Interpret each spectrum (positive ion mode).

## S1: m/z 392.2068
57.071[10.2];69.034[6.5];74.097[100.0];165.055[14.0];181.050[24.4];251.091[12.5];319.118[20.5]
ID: Main product ions: 319.118 C17H19O6+, 251.091 C13H15O5+, 181.050 C9H9O4+, 165.055 C9H9O3+, 69.034 C4H5O+, 57.071 C4H9+. The ion is best explained as C21H30NO6+. RT = 6.9 min

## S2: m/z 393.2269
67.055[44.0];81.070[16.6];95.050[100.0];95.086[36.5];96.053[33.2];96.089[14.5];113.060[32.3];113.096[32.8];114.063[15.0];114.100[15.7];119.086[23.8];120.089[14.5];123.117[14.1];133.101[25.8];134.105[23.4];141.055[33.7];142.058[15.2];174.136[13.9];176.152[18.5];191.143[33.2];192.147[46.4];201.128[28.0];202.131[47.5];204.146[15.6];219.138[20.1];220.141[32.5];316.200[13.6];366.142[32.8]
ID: Assigned ions: 191.143 C13H19O+, 141.055 C7H9O3+, 113.096 C7H13O+, 95.086 C7H11+, 95.050 C6H7O+, 67.055 C5H7+. The ion is C22H33O6+. Class: Prenol lipids. (p = 0.98). RT = 9.2 min.
Possible structures for C22H34O7 [M+H-H2O]+ (probability): Forskolin, C=CC1(C)CC(=O)C2(O)C(C)(O1)C(OC(C)=O)C(O)C1C(C)(C)CCC(O)C12C 0.26 | Isoforskolin, C=CC1(C)CC(=O)C2(O)C(C)(O1)C(O)C(OC(C)=O)C1C(C)(C)CCC(O)C12C 0.07 | none of these 0.67

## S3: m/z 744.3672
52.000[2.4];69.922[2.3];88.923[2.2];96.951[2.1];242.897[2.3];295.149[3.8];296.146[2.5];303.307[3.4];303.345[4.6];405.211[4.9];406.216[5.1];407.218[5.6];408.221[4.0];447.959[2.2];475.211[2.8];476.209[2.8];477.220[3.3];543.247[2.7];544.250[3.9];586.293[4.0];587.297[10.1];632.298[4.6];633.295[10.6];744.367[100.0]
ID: Best formula C40H47F2N7O5 as [M+H]+; not identified further. RT = 9.5 min

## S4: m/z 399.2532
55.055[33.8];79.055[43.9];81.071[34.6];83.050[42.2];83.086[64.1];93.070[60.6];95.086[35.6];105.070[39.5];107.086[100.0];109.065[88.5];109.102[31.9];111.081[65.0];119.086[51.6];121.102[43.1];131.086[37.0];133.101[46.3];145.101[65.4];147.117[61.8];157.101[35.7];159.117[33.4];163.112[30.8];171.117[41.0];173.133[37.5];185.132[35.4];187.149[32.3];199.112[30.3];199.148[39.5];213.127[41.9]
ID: Fragment formulas: 145.101 C11H13+, 111.081 C7H11O+, 109.065 C7H9O+, 107.086 C8H11+. The ion is C25H35O4+. (p = 0.99). RT = 9.8 min

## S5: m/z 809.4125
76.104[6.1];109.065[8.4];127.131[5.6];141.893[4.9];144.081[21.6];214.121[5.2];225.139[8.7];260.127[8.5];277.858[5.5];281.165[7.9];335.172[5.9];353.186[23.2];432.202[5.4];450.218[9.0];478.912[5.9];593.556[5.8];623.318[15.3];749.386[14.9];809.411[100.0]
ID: Peaks explained: 353.186 C21H25N2O3+, 144.081 C10H10N+. Likely formula C46H56N4O9 ([M+H]+, ion C46H57N4O9+). (p = 0.93). RT = 5.4 min.
Possible structures for C46H56N4O9 [M+H]+ (probability): Leurosine, CCC12CN3CCc4c([nH]c5ccccc45)C(C(=O)OC)(c4cc5c(cc4OC)N(C)C4C(O)(C(=O)OC)C(OC(C)=O)C6(CC)C=CCN7CCC54C76)CC(C3)C1O2 0.28 | CCC1(O)CN2CCc3c([nH]c4ccccc34)C1C(C=C(C(=O)OC)c1cc3c(cc1OC)N(C)C1C(O)(C(=O)OC)C(OC(C)=O)C4(CC)C=CCN5CCC31C54)C2 0.06 | CCC1(O)CN2CCC34C(=Nc5ccccc53)C(C(=O)OC)(c3cc5c(cc3OC)N(C)C3C(O)(C(=O)OC)C(OC(C)=O)C6(CC)C=CCN7CCC53C76)CC(C2)C14 0.05 | Catharanthamine, CCC12CC3CN(CCc4c([nH]c5ccccc45)C(C(=O)OC)(c4cc5c(cc4OC)N(C)C4C(O)(C(=O)OC)C(OC(C)=O)C6(CC)C=CCN7CCC54C76)C3O1)C2 0.05 | CCC1=CC2CC(C(=O)OC)(c3cc4c(cc3OC)N(C)C3C(O)(C(=O)OC)C(OC(C)=O)C5(CC)C=CCN6CCC43C65)c3[nH]c4ccccc4c3CCN(C1)C2O 0.04 | none of these 0.52

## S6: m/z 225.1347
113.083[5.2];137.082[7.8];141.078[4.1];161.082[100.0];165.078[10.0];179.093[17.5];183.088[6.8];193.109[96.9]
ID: Fragments: 193.109 C9H13N4O+, 183.088 C7H11N4O2+, 179.093 C8H11N4O+, 165.078 C7H9N4O+, 161.082 C8H9N4+, 137.082 C6H9N4+. The ion is C10H17N4O2+. (p = 0.97). RT = 14.1 min

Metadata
MS platform: Q Exactive HF
Preparation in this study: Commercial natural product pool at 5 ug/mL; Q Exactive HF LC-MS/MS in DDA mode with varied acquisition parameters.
Method: DDA, monoisotopic selection off
Dose: 5 ug/mL
Material: commercial natural products pool
Dataset: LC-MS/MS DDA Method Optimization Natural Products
